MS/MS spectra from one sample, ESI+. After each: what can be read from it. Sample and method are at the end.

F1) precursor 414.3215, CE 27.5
strong (>30%): 119.086 [C9H11+] 101.097 [C6H13O+] 69.071 [C5H9+]
medium (5-30%): 379.284 [C23H39O4+] 372.153 354.143 347.257 147.117 [C11H15+] 107.086 [C8H11+] 95.086 [C7H11+] 93.070 [C7H9+] 91.055 [C7H7+] 81.071 [C6H9+] 79.055 [C6H7+] 67.055 [C5H7+]
weak (<5%): 279.196 105.071 [C8H9+] 71.050 [C4H7O+]
Assignment: Ion C23H44NO5+, likely [M+NH4]+ of C23H40O5; structure open. Confidence 0.92.

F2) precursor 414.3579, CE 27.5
strong (>30%): 119.086 [C9H11+] 104.071 [C4H10NO2+]
medium (5-30%): 396.347 [C24H46NO3+] 293.284 [C20H37O+] 111.117 [C8H15+] 102.055 [C4H8NO2+] 97.102 [C7H13+] 83.086 [C6H11+] 71.086 [C5H11+] 69.071 [C5H9+] 57.071 [C4H9+] 55.055 [C4H7+]
weak (<5%): 85.102 [C6H13+]
Assignment: Ion formula C24H48NO4+; adduct and structure open. Likely class: Carboxylic acids and derivatives. Confidence 1.00.

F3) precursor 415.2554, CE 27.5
strong (>30%): 86.097 [C5H12N+]
medium (5-30%): 284.161 [C13H22N3O4+] 256.166 [C12H22N3O3+] 143.118 [C7H15N2O+] 114.055 [C5H8NO2+] 69.071 [C5H9+]
weak (<5%): 86.061 [C4H8NO+]
Assignment: Ion C19H35N4O6+, likely [M+H]+ of C19H34N4O6; structure open. Likely class: Polypeptides. Confidence 0.94.

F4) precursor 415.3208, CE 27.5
strong (>30%): 415.325 [C27H43O3+ precursor] 119.086 [C9H11+]
medium (5-30%): 397.309 287.236 145.101 [C11H13+] 143.085 [C11H11+] 117.070 [C9H9+] 107.086 [C8H11+] 105.070 [C8H9+] 95.086 [C7H11+] 93.070 [C7H9+] 91.055 [C7H7+] 83.086 [C6H11+] 81.071 [C6H9+] 79.055 [C6H7+] 69.071 [C5H9+] 67.055 [C5H7+] 55.055 [C4H7+]
Assignment: Ion formula C27H43O3+; adduct and structure open. Confidence 0.97.

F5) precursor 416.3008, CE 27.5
strong (>30%): 283.190 [C16H27O4+] 231.159 [C12H23O4+] 155.010 149.133 [C11H17+] 119.086 [C9H11+] 99.081 [C6H11O+] 95.086 [C7H11+] 93.070 [C7H9+] 83.086 [C6H11+] 81.071 [C6H9+] 71.086 [C5H11+] 67.055 [C5H7+]
medium (5-30%): 265.180 120.089 107.086 [C8H11+] 98.985 79.055 [C6H7+] 69.071 [C5H9+]
Assignment: Ion C22H42NO6+, likely [M+NH4]+ of C22H38O6; structure open. Confidence 0.94.

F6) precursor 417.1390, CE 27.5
strong (>30%): 255.086 [C12H15O6+] 185.044 151.039 [C8H7O3+] 123.044 [C7H7O2+] 95.050 [C6H7O+]
medium (5-30%): 237.076 [C12H13O5+] 219.065 [C12H11O4+] 191.070 [C11H11O3+] 173.060 [C11H9O2+] 167.034 [C8H7O4+] 163.075 [C10H11O2+] 145.065 [C10H9O+] 125.024 [C6H5O3+] 121.065 [C8H9O+] 121.029 [C7H5O2+] 117.070 [C9H9+] 107.050 [C7H7O+] 91.055 [C7H7+]
Assignment: Level 3: related to the [M+H]+ ion of 8-Epi-kingsidic acid, CC1OC(=O)CC2C(C(=O)O)=COC(OC3OC(CO)C(O)C(O)C3O)C12, with +C2H2 (+26.0157 Da). 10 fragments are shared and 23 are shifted. Likely C18H24O11, observed as [M+H]+. The scaffold is a hypothesis.

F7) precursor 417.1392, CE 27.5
strong (>30%): 255.086 [C12H15O6+] 185.044 [C8H9O5+] 151.039 [C8H7O3+] 123.044 [C7H7O2+] 95.050 [C6H7O+]
medium (5-30%): 237.076 [C12H13O5+] 219.065 [C12H11O4+] 191.070 [C11H11O3+] 167.034 [C8H7O4+] 163.076 [C10H11O2+] 149.060 [C9H9O2+] 145.065 [C10H9O+] 121.065 [C8H9O+] 121.029 [C7H5O2+] 117.070 [C9H9+] 107.050 [C7H7O+] 91.055 [C7H7+] 85.029 [C4H5O2+]
Assignment: Ion C18H25O11+, likely [M+H]+ of C18H24O11; structure open. Confidence 0.99.

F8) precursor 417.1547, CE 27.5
strong (>30%): 367.118 [C21H19O6+] 353.102 [C20H17O6+] 315.123 [C18H19O5+] 315.086 [C17H15O6+] 307.096 [C19H15O4+] 283.097 [C17H15O4+] 279.101 265.086 [C17H13O3+] 255.065 [C15H11O4+] 227.070 [C14H11O3+] 181.065 [C13H9O+] 167.070 [C9H11O3+] 165.070 [C13H9+] 165.055 [C9H9O3+] 129.070 [C10H9+] 107.049 [C7H7O+] 95.050 [C6H7O+] 91.055 [C7H7+]
Assignment: Ion C22H25O8+, likely [M+H]+ of C22H24O8; structure open. Confidence 0.84.
Chance of each structure for C22H24O8 [M+H]+: 0.38 COC(=O)C1=CC=CC2C3(CC(c4ccoc4)OC3=O)C(C)CC(O)C12C(=O)OC; 0.06 crotocorylifuran-2-one, COC(=O)C1=CC(=O)CC2C1(C(=O)OC)CCC(C)C21CC(c2ccoc2)OC1=O; 0.04 COC(=O)C12C3CC4(CCC(=O)O4)C4C3C3C(CC5(CCC(=O)O5)C31)C42C(=O)OC; 0.52 not listed

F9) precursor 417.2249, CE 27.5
strong (>30%): 417.224 [C22H34NaO6+ precursor] 299.198 [C18H28NaO2+]
medium (5-30%): 141.016 [C4H6NaO4+]
weak (<5%): 399.170 301.214 [C18H30NaO2+] 300.202
Assignment: Ion C22H34NaO6+, likely [M+Na]+ of C22H34O6; structure open. Confidence 0.99.
Chance of each structure for C22H34O6 [M+Na]+: 0.10 COC(=O)C1(C)CCC2C(CCC3CC(OC(=O)CCC(=O)O)CCC32C)C1; 0.90 not listed

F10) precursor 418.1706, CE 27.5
strong (>30%): 418.171 [C18H28NO10+ precursor] 238.107 [C12H16NO4+]
medium (5-30%): 400.159 256.118 [C12H18NO5+] 210.112 [C11H16NO3+] 208.097 [C11H14NO3+] 206.081 [C11H12NO3+] 181.049 [C9H9O4+] 176.071 [C10H10NO2+] 150.091 [C9H12NO+] 148.075 [C9H10NO+] 138.055 [C7H8NO2+] 136.076 [C8H10NO+] 124.076 [C7H10NO+] 108.081 [C7H10N+] 97.029 [C5H5O2+] 85.029 [C4H5O2+] 69.034 [C4H5O+]
Assignment: Ion formula C18H28NO10+; adduct and structure open. Confidence 1.00.

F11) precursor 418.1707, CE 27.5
strong (>30%): 163.039 [C9H7O3+]
medium (5-30%): 325.091 181.050 [C9H9O4+] 145.028 [C9H5O2+] 135.044 [C8H7O2+] 117.034 [C8H5O+]
Assignment: Ion C18H28NO10+, likely [M+NH4]+ of C18H24O10; structure open. Confidence 0.99.

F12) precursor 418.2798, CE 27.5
strong (>30%): 181.050 [C9H9O4+] 168.074 167.070 [C9H11O3+] 133.101 [C10H13+] 119.086 [C9H11+] 117.070 [C9H9+] 115.076 [C6H11O2+] 107.086 [C8H11+] 105.070 [C8H9+] 97.065 [C6H9O+] 95.086 [C7H11+] 93.070 [C7H9+] 91.055 [C7H7+] 81.071 [C6H9+] 79.055 [C6H7+] 71.050 [C4H7O+] 69.071 [C5H9+] 67.055 [C5H7+]
Assignment: Ion C21H40NO7+, likely [M+NH4]+ of C21H36O7; structure open. Confidence 0.98.

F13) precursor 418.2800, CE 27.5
strong (>30%): 269.175 [C15H25O4+] 168.074 167.070 [C9H11O3+] 115.076 [C6H11O2+] 107.086 [C8H11+] 105.070 [C8H9+] 97.065 [C6H9O+] 95.086 [C7H11+] 93.070 [C7H9+] 91.055 [C7H7+] 81.071 [C6H9+] 79.055 [C6H7+] 71.050 [C4H7O+] 69.071 [C5H9+] 67.055 [C5H7+]
medium (5-30%): 95.050 [C6H7O+] 57.034 [C3H5O+] 55.055 [C4H7+]
Assignment: Ion C21H40NO7+, likely [M+NH4]+ of C21H36O7; structure open. Confidence 0.98.

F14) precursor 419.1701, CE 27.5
strong (>30%): 209.081 [C11H13O4+] 191.070 [C11H11O3+] 181.049 [C9H9O4+] 177.055 [C10H9O3+] 167.070 [C9H11O3+]
medium (5-30%): 171.065 [C8H11O4+] 163.075 [C10H11O2+] 161.060 [C10H9O2+] 151.099 149.060 [C9H9O2+] 148.052 [C9H8O2+•] 131.049 [C9H7O+] 107.050 [C7H7O+] 105.070 [C8H9+] 103.055 [C8H7+] 79.055 [C6H7+] 65.039 [C5H5+] 55.019 [C3H3O+]
Assignment: Ion formula C22H27O8+; adduct and structure open. Confidence 1.00.
Chance of each structure: 0.14 syringaresinol, COc1cc(C2OCC3C(c4cc(OC)c(O)c(OC)c4)OCC23)cc(OC)c1O as [M+H]+; 0.04 COc1cc(C(O)C(CO)Oc2c(OC)cc(C=CCO)cc2OC)cc(OC)c1O as [M+H-H2O]+; 0.04 COc1cc(C2OC(c3cc(OC)c(O)c(OC)c3)C(CO)C2CO)cc(OC)c1O as [M+H-H2O]+; 0.78 not listed

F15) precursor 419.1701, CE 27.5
strong (>30%): 209.081 [C11H13O4+] 191.070 [C11H11O3+] 181.049 [C9H9O4+] 167.070 [C9H11O3+]
medium (5-30%): 419.171 [C22H27O8+ precursor] 177.055 [C10H9O3+] 163.075 [C10H11O2+] 161.060 [C10H9O2+] 149.060 [C9H9O2+] 148.052 [C9H8O2+•] 133.065 [C9H9O+] 131.049 [C9H7O+] 107.050 [C7H7O+] 105.070 [C8H9+] 103.055 [C8H7+] 79.055 [C6H7+] 65.039 [C5H5+] 55.019 [C3H3O+]
Assignment: Ion formula C22H27O8+; adduct and structure open. Confidence 1.00.
Chance of each structure: 0.14 syringaresinol, COc1cc(C2OCC3C(c4cc(OC)c(O)c(OC)c4)OCC23)cc(OC)c1O as [M+H]+; 0.04 COc1cc(C(O)C(CO)Oc2c(OC)cc(C=CCO)cc2OC)cc(OC)c1O as [M+H-H2O]+; 0.04 COc1cc(C2OC(c3cc(OC)c(O)c(OC)c3)C(CO)C2CO)cc(OC)c1O as [M+H-H2O]+; 0.78 not listed

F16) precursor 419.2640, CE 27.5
strong (>30%): 221.190 [C15H25O+] 203.179 [C15H23+] 181.050 [C9H9O4+] 135.117 [C10H15+] 133.101 [C10H13+] 119.085 [C9H11+] 107.086 [C8H11+] 93.070 [C7H9+] 81.071 [C6H9+]
medium (5-30%): 191.070 [C11H11O3+] 161.132 [C12H17+] 151.099 147.117 [C11H15+] 123.117 [C9H15+] 109.102 [C8H13+] 105.070 [C8H9+] 95.086 [C7H11+] 79.055 [C6H7+]
Assignment: Ion C21H39O8+, likely [M+H]+ of C21H38O8; structure open. Confidence 0.92.

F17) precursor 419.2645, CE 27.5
strong (>30%): 221.190 [C15H25O+] 203.180 [C15H23+] 135.117 [C10H15+] 133.101 [C10H13+] 119.086 [C9H11+] 109.102 [C8H13+] 107.086 [C8H11+] 105.070 [C8H9+] 93.070 [C7H9+] 81.071 [C6H9+]
medium (5-30%): 161.132 [C12H17+] 147.117 [C11H15+] 143.107 [C8H15O2+] 127.112 [C8H15O+] 123.117 [C9H15+] 95.086 [C7H11+] 79.055 [C6H7+] 71.050 [C4H7O+]
Assignment: Ion C21H39O8+, likely [M+H]+ of C21H38O8; structure open. Confidence 0.95.

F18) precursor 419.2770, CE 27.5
strong (>30%): 419.277 [C23H40NaO5+ precursor] 387.250 [C22H36NaO4+] 369.240
medium (5-30%): 401.266 [C23H38NaO4+] 370.243
weak (<5%): 388.254 341.245 [C21H34NaO2+] 81.071 [C6H9+]
Assignment: Ion C23H40NaO5+, likely [M+Na]+ of C23H40O5; structure open. Likely class: Fatty Acyls. Confidence 0.97.

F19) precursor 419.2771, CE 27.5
strong (>30%): 419.277 [C23H40NaO5+ precursor] 387.251 [C22H36NaO4+] 369.240
medium (5-30%): 401.266
weak (<5%): 388.254 370.243
Assignment: Ion C23H40NaO5+, likely [M+Na]+ of C23H40O5; structure open. Confidence 0.95.
Chance of each structure for C23H40O5 [M+Na]+: 0.25 CCCCCCCCC(C)C(O)=CC(C)CCC=C(C(=O)OC)C(O)C(C)=O; 0.05 CCCCC(C)CC(O)C=CC1C(O)CC(=O)C1CCCCCCC(=O)OC; 0.04 CCCCC(C)(O)CC=CC1CCC(=O)C1CCCCCCC(=O)C(O)OC; 0.66 not listed

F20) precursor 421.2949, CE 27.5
strong (>30%): 421.295 [C25H41O5+ precursor] 403.284 389.268 [C24H37O4+] 371.258 353.247 145.101 [C11H13+] 135.081 [C9H11O+] 131.086 [C10H11+] 119.086 [C9H11+] 117.070 [C9H9+] 105.070 [C8H9+] 95.086 [C7H11+] 93.070 [C7H9+] 91.055 [C7H7+] 81.071 [C6H9+] 79.055 [C6H7+] 69.071 [C5H9+] 67.055 [C5H7+]
Assignment: Ion formula C25H41O5+; adduct and structure open. Confidence 1.00.

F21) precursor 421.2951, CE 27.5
strong (>30%): 421.295 [C25H41O5+ precursor] 347.258 [C22H35O3+] 57.071 [C4H9+]
medium (5-30%): 393.301 [C24H41O4+] 365.269 [C22H37O4+] 319.263 [C21H35O2+] 207.138 [C13H19O2+] 137.060 [C8H9O2+] 135.081 [C9H11O+] 109.065 [C7H9O+] 107.086 [C8H11+] 95.086 [C7H11+] 93.070 [C7H9+] 85.065 [C5H9O+] 81.071 [C6H9+] 69.071 [C5H9+] 67.055 [C5H7+] 57.034 [C3H5O+]
Assignment: Ion formula C25H41O5+; adduct and structure open. Confidence 0.98.

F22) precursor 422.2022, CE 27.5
strong (>30%): 225.112 [C12H17O4+] 207.102 [C12H15O3+] 165.091 [C10H13O2+] 161.096 [C11H13O+] 137.096 [C9H13O+]
medium (5-30%): 225.146 189.091 [C12H13O2+] 179.107 [C11H15O2+] 147.080 [C10H11O+] 143.085 [C11H11+] 133.101 [C10H13+] 119.086 [C9H11+] 109.102 [C8H13+] 107.050 [C7H7O+] 99.044 [C5H7O2+] 85.029 [C4H5O2+] 81.071 [C6H9+] 79.055 [C6H7+]
Assignment: Ion C18H32NO10+, likely [M+NH4]+ of C18H28O10; structure open. Confidence 0.97.
Chance of each structure for C18H28O10 [M+NH4]+: 0.06 CC(=CC=CCC(C)C(O)CC(=O)O)C(=O)OC1OC(CO)C(O)C(O)C1O; 0.04 CC(=CC=CCC(C)C(CC(=O)O)OC1OC(CO)C(O)C(O)C1O)C(=O)O; 0.90 not listed

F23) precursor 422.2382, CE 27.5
strong (>30%): 225.148 [C13H21O3+] 123.081 [C8H11O+]
medium (5-30%): 243.160 [C13H23O4+] 207.138 [C13H19O2+] 189.127 [C13H17O+] 169.086 [C9H13O3+] 167.107 [C10H15O2+] 151.075 [C9H11O2+] 149.096 [C10H13O+] 125.096 [C8H13O+] 125.060 [C7H9O2+] 123.117 [C9H15+] 121.101 [C9H13+] 109.102 [C8H13+] 107.086 [C8H11+] 99.045 [C5H7O2+] 95.086 [C7H11+] 85.029 [C4H5O2+]
Assignment: Ion C19H36NO9+, likely [M+NH4]+ of C19H32O9; structure open. Confidence 0.99.

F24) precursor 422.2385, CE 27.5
strong (>30%): 225.149 [C13H21O3+] 207.138 [C13H19O2+] 95.050 [C6H7O+] 81.034 [C5H5O+]
medium (5-30%): 243.160 [C13H23O4+] 211.060 [C10H11O5+] 189.127 [C13H17O+] 165.128 [C11H17O+] 149.096 [C10H13O+] 147.117 [C11H15+] 131.086 [C10H11+] 121.101 [C9H13+] 119.086 [C9H11+] 107.086 [C8H11+] 105.070 [C8H9+] 95.086 [C7H11+] 93.070 [C7H9+] 85.029 [C4H5O2+]
Assignment: Ion C19H36NO9+, likely [M+NH4]+ of C19H32O9; structure open. Confidence 0.97.

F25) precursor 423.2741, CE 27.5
strong (>30%): 261.221 [C18H29O+] 135.117 [C10H15+] 133.101 [C10H13+] 121.101 [C9H13+] 119.086 [C9H11+] 109.102 [C8H13+] 107.086 [C8H11+] 105.070 [C8H9+] 95.086 [C7H11+] 93.070 [C7H9+] 91.055 [C7H7+] 85.029 [C4H5O2+] 81.071 [C6H9+] 79.055 [C6H7+] 67.055 [C5H7+]
medium (5-30%): 145.101 [C11H13+] 131.086 [C10H11+] 55.055 [C4H7+]
Assignment: Ion formula C24H39O6+; adduct and structure open. Confidence 0.99.

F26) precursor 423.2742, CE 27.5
strong (>30%): 261.221 [C18H29O+] 145.101 [C11H13+] 135.117 [C10H15+] 131.086 [C10H11+] 121.101 [C9H13+] 119.086 [C9H11+] 109.101 [C8H13+] 107.086 [C8H11+] 105.070 [C8H9+] 95.086 [C7H11+] 93.070 [C7H9+] 91.055 [C7H7+] 85.029 [C4H5O2+] 81.071 [C6H9+] 79.055 [C6H7+] 69.071 [C5H9+] 67.055 [C5H7+] 55.055 [C4H7+]
Assignment: Ion formula C24H39O6+; adduct and structure open. Confidence 0.99.

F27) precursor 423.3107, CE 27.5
strong (>30%): 423.310 [C25H43O5+ precursor] 123.081 [C8H11O+]
medium (5-30%): 349.274 [C22H37O3+] 331.263 [C22H35O2+] 275.200 [C18H27O2+] 179.143 [C12H19O+] 135.081 [C9H11O+] 119.086 [C9H11+] 109.065 [C7H9O+] 107.086 [C8H11+] 95.086 [C7H11+] 93.070 [C7H9+] 81.071 [C6H9+] 69.071 [C5H9+] 67.055 [C5H7+]
weak (<5%): 133.101 [C10H13+] 109.102 [C8H13+] 55.055 [C4H7+]
Assignment: Ion C25H43O5+, likely [M+H]+ of C25H42O5; structure open. Confidence 0.83.
Chance of each structure for C25H42O5 [M+H]+: 0.16 CCCCCc1oc(C=CCCCCCCCCC(=O)OCC(O)CO)c(C)c1C (in silico); 0.84 not listed

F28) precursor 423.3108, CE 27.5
strong (>30%): 423.311 [C25H43O5+ precursor] 179.143 [C12H19O+] 123.081 [C8H11O+]
medium (5-30%): 331.263 [C22H35O2+] 135.080 [C9H11O+] 109.065 [C7H9O+] 107.086 [C8H11+] 95.086 [C7H11+] 93.070 [C7H9+] 81.071 [C6H9+] 69.071 [C5H9+] 67.055 [C5H7+]
weak (<5%): 121.102 [C9H13+] 119.086 [C9H11+] 109.102 [C8H13+] 105.070 [C8H9+] 79.055 [C6H7+] 55.055 [C4H7+]
Assignment: Ion C25H43O5+, likely [M+H]+ of C25H42O5; structure open. Confidence 0.83.
Chance of each structure for C25H42O5 [M+H]+: 0.16 CCCCCc1oc(C=CCCCCCCCCC(=O)OCC(O)CO)c(C)c1C (in silico); 0.84 not listed

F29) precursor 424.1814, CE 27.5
strong (>30%): 227.091 [C11H15O5+] 195.065 [C10H11O4+] 149.060 [C9H9O2+] 139.039 [C7H7O3+]
medium (5-30%): 209.081 [C11H13O4+] 183.065 [C9H11O4+] 181.086 [C10H13O3+] 177.055 [C10H9O3+] 167.070 [C9H11O3+] 155.034 [C7H7O4+] 141.055 [C7H9O3+] 123.044 [C7H7O2+] 121.065 [C8H9O+] 109.029 [C6H5O2+] 95.050 [C6H7O+] 93.070 [C7H9+] 81.034 [C5H5O+] 71.050 [C4H7O+]
Assignment: Neutral formula C17H26O11 ([M+NH4]+); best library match Morroniside, SMILES C1(OC2OC=C(C(=O)OC)C3CC(O)OC(C)C23)OC(CO)C(O)C(O)C1O. No standard was run, so an isomer is possible. Compound class: Organic oxygen compounds / Organooxygen compounds.
